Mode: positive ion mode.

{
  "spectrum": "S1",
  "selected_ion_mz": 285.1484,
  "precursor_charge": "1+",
  "peaks": [[285.148, 100, "C18H21O3+ (precursor)"], [267.175, 5], [267.138, 10], [267.102, 5], [257.153, 5], [257.117, 4], [243.138, 6, "C16H19O2+ (C2H2O lost)"], [243.102, 4, "C15H15O3+ (C3H6 lost)"], [239.143, 10, "C17H19O+ (CH2O2 lost)"], [239.107, 5, "C16H15O2+ (C2H6O lost)"], [225.164, 4], [225.127, 8, "C16H17O+ (C2H4O2 lost)"], [215.107, 4, "C14H15O2+ (C4H6O lost)"], [211.112, 4, "C15H15O+ (C3H6O2 lost)"]]
}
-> Composition C18H21O3+; not identified further. It comes off at 9.9 min.

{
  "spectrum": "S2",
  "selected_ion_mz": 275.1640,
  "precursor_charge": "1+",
  "peaks": [[275.164, 100, "C17H23O3+ (precursor)"], [257.154, 10, "C17H21O2+ (H2O lost)"], [257.117, 7], [233.154, 3, "C15H21O2+ (C2H2O lost)"], [229.159, 8, "C16H21O+ (CH2O2 lost)"], [229.122, 8, "C15H17O2+ (C2H6O lost)"], [229.086, 3], [215.143, 5, "C15H19O+ (C2H4O2 lost)"], [215.107, 7, "C14H15O2+ (C3H8O lost)"], [211.148, 3], [201.128, 5, "C14H17O+ (C3H6O2 lost)"], [201.091, 3, "C13H13O2+ (C4H10O lost)"], [187.112, 5, "C13H15O+ (C4H8O2 lost)"], [173.096, 5, "C12H13O+"]]
}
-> Composition C17H23O3+; not identified further. It comes off at 9.9 min.

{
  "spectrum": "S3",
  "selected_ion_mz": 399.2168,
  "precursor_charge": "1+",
  "peaks": [[399.216, 100, "C24H31O5+ (precursor)"], [381.208, 16, "C24H29O4+ (H2O lost)"], [381.169, 12], [381.133, 5], [353.211, 7], [353.175, 8, "C22H25O4+ (C2H6O lost)"], [339.196, 4, "C22H27O3+ (C2H4O2 lost)"], [339.159, 7], [335.201, 4, "C23H27O2+ (CH2O2 + H2O lost)"], [335.164, 4, "C22H23O3+ (C2H8O2 lost)"], [307.170, 4, "C21H23O2+ (C3H8O3 lost)"], [229.123, 4, "C15H17O2+"], [197.133, 4, "C15H17+"], [187.112, 5, "C13H15O+"]]
}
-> Composition C24H31O5+; not identified further. It comes off at 10.0 min.

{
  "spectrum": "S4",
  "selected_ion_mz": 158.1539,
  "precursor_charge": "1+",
  "peaks": [[158.154, 100, "C9H20NO+ (precursor)"], [143.087, 1], [143.080, 1], [134.973, 1], [116.107, 1], [102.092, 21, "C5H12NO+ (C4H8 lost)"], [57.071, 3, "C4H9+"]]
}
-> Ion C9H20NO+, likely [M+H]+ of C9H19NO; structure open. It comes off at 10.0 min.

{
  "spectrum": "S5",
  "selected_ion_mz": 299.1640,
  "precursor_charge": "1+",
  "peaks": [[299.164, 100, "C19H23O3+ (precursor)"], [281.154, 10, "C19H21O2+ (H2O lost)"], [281.117, 7], [271.169, 4, "C18H23O2+ (CO lost)"], [271.133, 4, "C17H19O3+ (C2H4 lost)"], [257.153, 3], [257.117, 4], [253.159, 10, "C18H21O+ (CH2O2 lost)"], [253.122, 6], [239.143, 6, "C17H19O+ (C2H4O2 lost)"], [239.107, 6], [225.127, 4], [211.112, 4, "C15H15O+ (C4H8O2 lost)"], [197.133, 3, "C15H17+"]]
}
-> Composition C19H23O3+; not identified further. It comes off at 10.0 min.

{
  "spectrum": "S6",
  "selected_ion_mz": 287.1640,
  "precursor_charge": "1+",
  "peaks": [[287.164, 100, "C18H23O3+ (precursor)"], [269.190, 4], [269.154, 11, "C18H21O2+ (H2O lost)"], [269.118, 6], [259.170, 4, "C17H23O2+ (CO lost)"], [245.154, 3, "C16H21O2+ (C2H2O lost)"], [245.118, 4, "C15H17O3+ (C3H6 lost)"], [241.159, 10, "C17H21O+ (CH2O2 lost)"], [241.122, 7, "C16H17O2+ (C2H6O lost)"], [227.143, 6, "C16H19O+ (C2H4O2 lost)"], [227.107, 6, "C15H15O2+ (C3H8O lost)"], [213.128, 5, "C15H17O+ (C3H6O2 lost)"], [199.112, 5, "C14H15O+ (C4H8O2 lost)"], [185.096, 4, "C13H13O+"]]
}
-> Composition C18H23O3+; not identified further. It comes off at 10.1 min.

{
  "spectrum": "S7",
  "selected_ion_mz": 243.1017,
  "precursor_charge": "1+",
  "peaks": [[243.102, 100, "C15H15O3+ (precursor)"], [228.078, 2, "C14H12O3+•"], [225.127, 3], [225.091, 6, "C15H13O2+ (H2O lost)"], [215.143, 3], [215.107, 5, "C14H15O2+ (CO lost)"], [201.128, 2], [201.091, 2, "C13H13O2+ (C2H2O lost)"], [197.133, 3], [197.096, 2, "C14H13O+ (CH2O2 lost)"], [187.112, 2, "C13H15O+ (C2O2 lost)"], [187.076, 2, "C12H11O2+ (C3H4O lost)"], [183.117, 2], [173.096, 2, "C12H13O+ (C3H2O2 lost)"]]
}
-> Composition C15H15O3+; not identified further. It comes off at 10.3 min.
Chance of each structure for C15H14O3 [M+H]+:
  CC1=C2OCC(C)c3ccc(C)c(c32)C(=O)C1=O: 6%
  1,5,8-trimethyl-1,2-dihydrobenzo[e][1]benzofuran-6,7-dione, CC1=Cc2c(c(C)cc3c2C(C)CO3)C(=O)C1=O: 5%
  something else: 89%

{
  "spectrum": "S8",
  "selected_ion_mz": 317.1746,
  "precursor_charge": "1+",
  "peaks": [[317.174, 100, "C19H25O4+ (precursor)"], [303.334, 4], [299.200, 5], [299.164, 9], [299.127, 5], [281.154, 3, "C19H21O2+ (2 H2O lost)"], [271.169, 10, "C18H23O2+ (CH2O2 lost)"], [271.134, 6, "C17H19O3+ (C2H6O lost)"], [257.154, 6, "C17H21O2+ (C2H4O2 lost)"], [257.118, 4, "C16H17O3+ (C3H8O lost)"], [243.138, 4, "C16H19O2+ (C3H6O2 lost)"], [229.122, 3, "C15H17O2+ (C4H8O2 lost)"], [173.096, 3, "C12H13O+"], [171.117, 3, "C13H15+"]]
}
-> Composition C19H25O4+; not identified further. It comes off at 10.3 min.

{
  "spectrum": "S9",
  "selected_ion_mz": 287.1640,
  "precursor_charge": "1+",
  "peaks": [[287.164, 100, "C18H23O3+ (precursor)"], [269.154, 9, "C18H21O2+ (H2O lost)"], [269.117, 4], [259.169, 3], [245.154, 3, "C16H21O2+ (C2H2O lost)"], [245.118, 3, "C15H17O3+ (C3H6 lost)"], [241.159, 8, "C17H21O+ (CH2O2 lost)"], [241.122, 6], [227.143, 7, "C16H19O+ (C2H4O2 lost)"], [227.107, 4, "C15H15O2+ (C3H8O lost)"], [213.128, 3, "C15H17O+ (C3H6O2 lost)"], [199.111, 4], [189.091, 5, "C12H13O2+ (C6H10O lost)"], [171.117, 3, "C13H15+"]]
}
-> Composition C18H23O3+; not identified further. It comes off at 10.6 min.

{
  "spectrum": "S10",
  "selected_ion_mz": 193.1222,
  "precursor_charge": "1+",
  "peaks": [[193.122, 100, "C12H17O2+ (precursor)"], [178.078, 3], [175.112, 2, "C12H15O+ (H2O lost)"], [175.075, 2], [165.091, 2, "C10H13O2+ (C2H4 lost)"], [151.075, 2, "C9H11O2+ (C3H6 lost)"], [147.117, 3, "C11H15+ (CH2O2 lost)"], [147.081, 2, "C10H11O+ (C2H6O lost)"], [137.060, 14, "C8H9O2+ (C4H8 lost)"], [133.101, 3, "C10H13+ (C2H4O2 lost)"], [133.065, 1, "C9H9O+ (C3H8O lost)"], [119.086, 2, "C9H11+ (C3H6O2 lost)"], [109.065, 1, "C7H9O+ (C5H8O lost)"], [57.071, 6, "C4H9+"]]
}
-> Composition C12H17O2+; not identified further. It comes off at 10.8 min.

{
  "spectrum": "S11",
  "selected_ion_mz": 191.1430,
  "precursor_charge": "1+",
  "peaks": [[191.143, 100, "C13H19O+ (precursor)"], [173.133, 3, "C13H17+ (H2O lost)"], [173.096, 4], [163.112, 2, "C11H15O+ (C2H4 lost)"], [163.075, 2], [149.096, 3, "C10H13O+ (C3H6 lost)"], [145.101, 4, "C11H13+ (C2H6O lost)"], [135.081, 2, "C9H11O+ (C4H8 lost)"], [133.101, 2, "C10H13+ (C3H6O lost)"], [131.086, 2, "C10H11+ (C3H8O lost)"], [121.102, 1, "C9H13+ (C4H6O lost)"], [121.065, 4, "C8H9O+ (C5H10 lost)"], [107.086, 2, "C8H11+ (C5H8O lost)"], [81.071, 2, "C6H9+"]]
}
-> Composition C13H19O+; not identified further. It comes off at 10.8 min.

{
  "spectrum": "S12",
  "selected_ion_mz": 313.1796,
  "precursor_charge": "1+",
  "peaks": [[313.180, 100, "C20H25O3+ (precursor)"], [295.170, 8, "C20H23O2+ (H2O lost)"], [295.133, 7], [285.184, 3], [285.148, 3], [271.169, 3], [271.133, 3, "C17H19O3+ (C3H6 lost)"], [267.175, 7, "C19H23O+ (CH2O2 lost)"], [267.138, 5], [253.159, 5, "C18H21O+ (C2H4O2 lost)"], [253.123, 5, "C17H17O2+ (C3H8O lost)"], [239.143, 3], [225.128, 4, "C16H17O+ (C4H8O2 lost)"], [211.112, 3, "C15H15O+"]]
}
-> Composition C20H25O3+; not identified further. It comes off at 10.8 min.

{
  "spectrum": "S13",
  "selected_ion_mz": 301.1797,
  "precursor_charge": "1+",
  "peaks": [[301.180, 100, "C19H25O3+ (precursor)"], [283.169, 9, "C19H23O2+ (H2O lost)"], [283.133, 4], [283.096, 2], [259.133, 3], [255.175, 6, "C18H23O+ (CH2O2 lost)"], [255.138, 6, "C17H19O2+ (C2H6O lost)"], [241.159, 4, "C17H21O+ (C2H4O2 lost)"], [241.123, 6, "C16H17O2+ (C3H8O lost)"], [227.143, 4], [218.818, 3], [213.128, 4, "C15H17O+ (C4H8O2 lost)"], [199.112, 3], [171.117, 2, "C13H15+"]]
}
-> Composition C19H25O3+; not identified further. It comes off at 10.8 min.

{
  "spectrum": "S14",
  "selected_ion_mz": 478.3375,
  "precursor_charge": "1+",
  "peaks": [[478.338, 100, "C24H48NO8+ (precursor)"], [460.328, 19, "C24H46NO7+ (H2O lost)"], [442.316, 12], [367.309, 16], [344.315, 18], [326.306, 21, "C20H40NO2+"], [308.295, 11, "C20H38NO+"], [303.330, 16], [302.306, 62, "C18H40NO2+"], [284.295, 93, "C18H38NO+"], [266.284, 8], [254.284, 10], [95.086, 9, "C7H11+"], [60.045, 24, "C2H6NO+"]]
}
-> Ion C24H48NO8+, likely [M+H]+ of C24H47NO8; structure open. It comes off at 10.9 min.

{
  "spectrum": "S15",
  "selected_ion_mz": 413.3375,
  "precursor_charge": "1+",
  "peaks": [[413.338, 16, "C23H45N2O4+ (precursor)"], [396.310, 4], [395.328, 18, "C23H43N2O3+ (H2O lost)"], [395.222, 10], [395.188, 3], [377.317, 12, "C23H41N2O2+ (2 H2O lost)"], [367.226, 4], [303.333, 8], [175.112, 3], [133.097, 5, "C5H13N2O2+"], [121.101, 3], [116.071, 9, "C5H10NO2+"], [115.087, 100, "C5H11N2O+"], [70.066, 23, "C4H8N+"]]
}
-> Ion C23H45N2O4+, likely [M+H]+ of C23H44N2O4; structure open. Likely class: Carboxylic acids and derivatives. It comes off at 11.0 min.

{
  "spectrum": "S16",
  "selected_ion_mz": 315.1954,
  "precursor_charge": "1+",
  "peaks": [[315.195, 100, "C20H27O3+ (precursor)"], [297.185, 10, "C20H25O2+ (H2O lost)"], [297.148, 6], [287.201, 3], [269.191, 7, "C19H25O+ (CH2O2 lost)"], [269.154, 6, "C18H21O2+ (C2H6O lost)"], [255.175, 4, "C18H23O+ (C2H4O2 lost)"], [255.138, 5], [255.102, 3], [241.159, 3, "C17H21O+ (C3H6O2 lost)"], [227.143, 3], [213.127, 3, "C15H17O+"], [201.127, 2, "C14H17O+"], [199.112, 3, "C14H15O+"]]
}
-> Composition C20H27O3+; not identified further. It comes off at 11.1 min.

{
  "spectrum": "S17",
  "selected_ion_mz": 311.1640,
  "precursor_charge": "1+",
  "peaks": [[311.164, 100, "C20H23O3+ (precursor)"], [293.190, 4], [293.154, 7, "C20H21O2+ (H2O lost)"], [293.117, 3], [283.169, 4], [279.138, 3], [269.153, 4], [269.117, 3, "C17H17O3+ (C3H6 lost)"], [265.159, 7], [265.122, 4, "C18H17O2+ (C2H6O lost)"], [251.143, 4, "C18H19O+ (C2H4O2 lost)"], [251.107, 3, "C17H15O2+ (C3H8O lost)"], [237.128, 8, "C17H17O+ (C3H6O2 lost)"], [227.107, 3]]
}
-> Composition C20H23O3+; not identified further. It comes off at 11.1 min.

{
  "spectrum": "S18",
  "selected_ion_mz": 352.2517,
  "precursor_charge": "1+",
  "peaks": [[352.253, 28, "C17H38NO4S+ (precursor)"], [334.241, 100, "C17H36NO3S+ (H2O lost)"], [303.343, 3], [252.269, 12, "C17H34N+ (H4O4S lost)"], [124.007, 51, "C2H6NO3S+"], [123.117, 3], [109.102, 6, "C8H13+"], [105.996, 5, "C2H4NO2S+"], [95.086, 8, "C7H11+"], [83.086, 4, "C6H11+"], [81.071, 7, "C6H9+"], [69.071, 7, "C5H9+"], [67.055, 4, "C5H7+"], [57.071, 5, "C4H9+"]]
}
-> Ion C17H38NO4S+, likely [M+H]+ of C17H37NO4S; structure open. Likely class: Organic sulfonic acids and derivatives. It comes off at 11.1 min.
Chance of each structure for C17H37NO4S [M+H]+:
  Capnine, CC(C)CCCCCCCCCCCC(O)C(N)CS(=O)(=O)O: 30%
  CCCCCCCCCCCCCCC(O)C(N)CS(=O)(=O)O (in silico): 8%
  something else: 62%

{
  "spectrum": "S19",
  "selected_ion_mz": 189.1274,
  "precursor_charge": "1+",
  "peaks": [[189.128, 100, "C13H17O+ (precursor)"], [174.104, 2], [171.117, 26, "C13H15+ (H2O lost)"], [161.133, 2, "C12H17+ (CO lost)"], [161.096, 4, "C11H13O+ (C2H4 lost)"], [159.117, 4, "C12H15+ (CH2O lost)"], [156.094, 5, "C12H12+•"], [147.117, 3, "C11H15+ (C2H2O lost)"], [147.081, 4, "C10H11O+ (C3H6 lost)"], [145.101, 3, "C11H13+ (C2H4O lost)"], [143.086, 2, "C11H11+ (C2H6O lost)"], [133.101, 4, "C10H13+ (C3H4O lost)"], [119.086, 3, "C9H11+ (C4H6O lost)"], [105.070, 2, "C8H9+ (C5H8O lost)"]]
}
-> Composition C13H17O+; not identified further. It comes off at 11.4 min.

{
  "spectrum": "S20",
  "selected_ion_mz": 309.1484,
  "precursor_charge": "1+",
  "peaks": [[309.149, 100, "C20H21O3+ (precursor)"], [291.174, 9], [291.138, 9], [281.191, 5], [281.154, 7, "C19H21O2+ (CO lost)"], [267.138, 8, "C18H19O2+ (C2H2O lost)"], [263.180, 5], [263.143, 6], [253.122, 4, "C17H17O2+ (C3H4O lost)"], [249.127, 6], [239.144, 4, "C17H19O+ (C3H2O2 lost)"], [235.148, 5, "C18H19+ (C2H2O3 lost)"], [123.024, 19], [119.050, 6, "C8H7O+"]]
}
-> Composition C20H21O3+; not identified further. It comes off at 11.4 min.

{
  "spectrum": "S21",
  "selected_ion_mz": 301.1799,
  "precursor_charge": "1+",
  "peaks": [[301.180, 100, "C19H25O3+ (precursor)"], [283.206, 6], [283.169, 9], [283.133, 4], [259.169, 4], [255.175, 10, "C18H23O+ (CH2O2 lost)"], [255.137, 4], [241.159, 4, "C17H21O+ (C2H4O2 lost)"], [241.122, 5], [227.143, 4, "C16H19O+ (C3H6O2 lost)"], [218.189, 4], [199.112, 4, "C14H15O+"], [173.096, 4, "C12H13O+"], [159.117, 4, "C12H15+"]]
}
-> Composition C19H25O3+; not identified further. It comes off at 11.5 min.

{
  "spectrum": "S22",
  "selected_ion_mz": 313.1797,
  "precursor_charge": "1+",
  "peaks": [[313.179, 100, "C20H25O3+ (precursor)"], [303.330, 4], [295.169, 6], [295.132, 3], [271.133, 4, "C17H19O3+ (C3H6 lost)"], [267.174, 5], [253.158, 5], [109.102, 4, "C8H13+"], [95.086, 8, "C7H11+"], [85.102, 6, "C6H13+"], [83.086, 3, "C6H11+"], [81.070, 4, "C6H9+"], [71.086, 7, "C5H11+"], [57.071, 7, "C4H9+"]]
}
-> Composition C20H25O3+; not identified further. It comes off at 11.5 min.

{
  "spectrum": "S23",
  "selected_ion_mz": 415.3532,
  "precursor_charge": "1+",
  "peaks": [[415.353, 19, "C23H47N2O4+ (precursor)"], [398.327, 3], [397.343, 19, "C23H45N2O3+ (H2O lost)"], [380.316, 2], [379.332, 15, "C23H43N2O2+ (2 H2O lost)"], [361.321, 3], [303.346, 2], [157.097, 2], [141.066, 4], [133.097, 4, "C5H13N2O2+"], [116.071, 11, "C5H10NO2+"], [115.087, 100, "C5H11N2O+"], [113.071, 2], [70.066, 23, "C4H8N+"]]
}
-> Ion C23H47N2O4+, likely [M+H]+ of C23H46N2O4; structure open. It comes off at 11.6 min.
Chance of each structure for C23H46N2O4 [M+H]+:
  3-hydroxyoctadecanoyl ornithine, CCCCCCCCCCCCCCCC(O)CC(=O)NC(CCCN)C(=O)O: 20%
  something else: 80%

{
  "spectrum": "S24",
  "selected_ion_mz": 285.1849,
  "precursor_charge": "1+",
  "peaks": [[285.185, 100, "C19H25O2+ (precursor)"], [267.175, 5, "C19H23O+ (H2O lost)"], [267.138, 5], [257.154, 3], [243.175, 3, "C17H23O+ (C2H2O lost)"], [243.138, 8, "C16H19O2+ (C3H6 lost)"], [239.180, 4, "C18H23+ (CH2O2 lost)"], [239.143, 4, "C17H19O+ (C2H6O lost)"], [229.122, 3, "C15H17O2+ (C4H8 lost)"], [225.164, 3], [225.127, 4, "C16H17O+ (C3H8O lost)"], [211.148, 3], [197.133, 3, "C15H17+ (C4H8O2 lost)"], [183.117, 3, "C14H15+"]]
}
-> Composition C19H25O2+; not identified further. It comes off at 11.6 min.

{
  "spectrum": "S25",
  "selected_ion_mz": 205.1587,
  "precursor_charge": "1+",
  "peaks": [[205.159, 100, "C14H21O+ (precursor)"], [187.148, 3, "C14H19+ (H2O lost)"], [187.112, 2], [177.128, 3, "C12H17O+ (C2H4 lost)"], [163.112, 3, "C11H15O+ (C3H6 lost)"], [161.132, 2, "C12H17+ (C2H4O lost)"], [159.117, 4, "C12H15+ (C2H6O lost)"], [149.096, 4, "C10H13O+ (C4H8 lost)"], [147.117, 2, "C11H15+ (C3H6O lost)"], [145.101, 4, "C11H13+ (C3H8O lost)"], [135.081, 2, "C9H11O+ (C5H10 lost)"], [133.029, 2], [131.086, 2, "C10H11+ (C4H10O lost)"], [121.101, 2, "C9H13+ (C5H8O lost)"]]
}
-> Composition C14H21O+; not identified further. It comes off at 11.7 min.

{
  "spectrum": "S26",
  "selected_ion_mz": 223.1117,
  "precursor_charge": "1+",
  "peaks": [[223.112, 100, "C16H15O+ (precursor)"], [208.125, 3], [208.088, 2, "C15H12O+•"], [205.086, 1], [195.117, 5, "C15H15+ (CO lost)"], [195.081, 1, "C14H11O+ (C2H4 lost)"], [194.109, 1, "C15H14+•"], [193.101, 1, "C15H13+ (CH2O lost)"], [181.101, 3, "C14H13+ (C2H2O lost)"], [180.094, 1, "C14H12+•"], [177.128, 1], [167.086, 1, "C13H11+ (C3H4O lost)"], [165.071, 1, "C13H9+ (C3H6O lost)"]]
}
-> Composition C16H15O+; not identified further. It comes off at 11.8 min.

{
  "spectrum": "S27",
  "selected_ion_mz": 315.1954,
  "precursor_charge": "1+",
  "peaks": [[315.195, 100, "C20H27O3+ (precursor)"], [297.184, 8], [297.148, 3], [269.190, 8, "C19H25O+ (CH2O2 lost)"], [269.154, 3, "C18H21O2+ (C2H6O lost)"], [255.175, 4, "C18H23O+ (C2H4O2 lost)"], [255.138, 2, "C17H19O2+ (C3H8O lost)"], [245.154, 3, "C16H21O2+ (C4H6O lost)"], [227.143, 3], [227.106, 2], [213.127, 3], [199.112, 4, "C14H15O+"], [187.112, 20, "C13H15O+"], [145.101, 2, "C11H13+"]]
}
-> Composition C20H27O3+; not identified further. It comes off at 11.8 min.

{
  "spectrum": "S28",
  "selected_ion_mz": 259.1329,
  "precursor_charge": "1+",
  "peaks": [[259.133, 100, "C16H19O3+ (precursor)"], [241.159, 2], [241.122, 3, "C16H17O2+ (H2O lost)"], [217.122, 3, "C14H17O2+ (C2H2O lost)"], [213.127, 3, "C15H17O+ (CH2O2 lost)"], [203.107, 2, "C13H15O2+ (C3H4O lost)"], [203.070, 22, "C12H11O3+ (C4H8 lost)"], [199.112, 3, "C14H15O+ (C2H4O2 lost)"], [189.091, 2, "C12H13O2+ (C4H6O lost)"], [185.133, 2, "C14H17+ (C2H2O3 lost)"], [177.091, 2, "C11H13O2+ (C5H6O lost)"], [171.117, 2, "C13H15+ (C3H4O3 lost)"], [157.101, 2, "C12H13+"], [83.050, 8, "C5H7O+"]]
}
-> Composition C16H19O3+; not identified further. It comes off at 11.9 min.

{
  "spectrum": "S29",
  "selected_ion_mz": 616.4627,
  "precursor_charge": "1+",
  "peaks": [[599.436, 10], [303.331, 22], [273.242, 11], [229.216, 13], [185.190, 8], [177.112, 39, "C8H17O4+"], [133.086, 75, "C6H13O3+"], [130.087, 9], [89.060, 100, "C4H9O2+"], [87.045, 9, "C4H7O2+"], [85.102, 28, "C6H13+"], [73.065, 9, "C4H9O+"], [71.086, 18, "C5H11+"], [57.071, 17, "C4H9+"]]
}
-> Composition C30H66NO11+; not identified further. It comes off at 11.9 min.

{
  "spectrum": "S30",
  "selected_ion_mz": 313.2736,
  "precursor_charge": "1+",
  "peaks": [[313.274, 100, "C19H37O3+ (precursor)"], [295.206, 4], [295.169, 4], [239.237, 4, "C16H31O+ (C3H6O2 lost)"], [109.101, 7, "C8H13+"], [97.102, 4, "C7H13+"], [95.086, 12, "C7H11+"], [85.102, 12, "C6H13+"], [83.086, 8, "C6H11+"], [81.071, 7, "C6H9+"], [71.086, 16, "C5H11+"], [69.071, 4, "C5H9+"], [57.071, 17, "C4H9+"], [57.034, 5, "C3H5O+"]]
}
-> Composition C19H37O3+; not identified further. It comes off at 11.9 min.

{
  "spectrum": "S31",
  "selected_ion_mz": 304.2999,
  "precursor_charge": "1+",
  "peaks": [[304.300, 100, "C21H38N+ (precursor)"], [212.237, 22, "C14H30N+ (C7H8 lost)"], [91.055, 24, "C7H7+"], [58.066, 6, "C3H8N+"]]
}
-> Benzododecinium, CCCCCCCCCCCC[N+](C)(C)Cc1ccccc1 or a close isomer (C21H38N, [M]+). Likely class: Benzene and substituted derivatives. It comes off at 12.0 min.
Chance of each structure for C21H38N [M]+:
  Benzododecinium, CCCCCCCCCCCC[N+](C)(C)Cc1ccccc1: 97%
  something else: 3%

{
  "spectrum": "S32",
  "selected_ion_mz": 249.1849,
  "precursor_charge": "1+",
  "peaks": [[249.185, 100, "C16H25O2+ (precursor)"], [234.104, 1], [221.133, 1], [207.117, 1], [193.122, 47, "C12H17O2+ (C4H8 lost)"], [193.102, 1], [175.112, 1], [137.060, 4, "C8H9O2+"], [57.071, 5, "C4H9+"]]
}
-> Composition C16H25O2+; not identified further. Possibly formed in the source. It comes off at 12.0 min.

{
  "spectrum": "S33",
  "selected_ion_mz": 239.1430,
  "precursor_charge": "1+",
  "peaks": [[239.143, 100, "C17H19O+ (precursor)"], [224.120, 7, "C16H16O+•"], [221.133, 8, "C17H17+ (H2O lost)"], [219.184, 3], [211.148, 6, "C16H19+ (CO lost)"], [211.112, 8, "C15H15O+ (C2H4 lost)"], [210.104, 2, "C15H14O+•"], [197.133, 7, "C15H17+ (C2H2O lost)"], [197.096, 5, "C14H13O+ (C3H6 lost)"], [195.117, 4, "C15H15+ (C2H4O lost)"], [183.117, 6, "C14H15+ (C3H4O lost)"], [169.101, 9, "C13H13+ (C4H6O lost)"], [155.086, 2, "C12H11+ (C5H8O lost)"], [89.060, 3]]
}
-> Composition C17H19O+; not identified further. It comes off at 12.0 min.

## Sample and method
MS platform: Orbitrap QExactive HF
Preparation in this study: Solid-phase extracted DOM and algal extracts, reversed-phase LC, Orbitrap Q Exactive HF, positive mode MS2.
This injection: material: Suwannee River NOM reference standard; run type: standard
Study: DOM Interlab-LCMS 2021 - lab15
Accession: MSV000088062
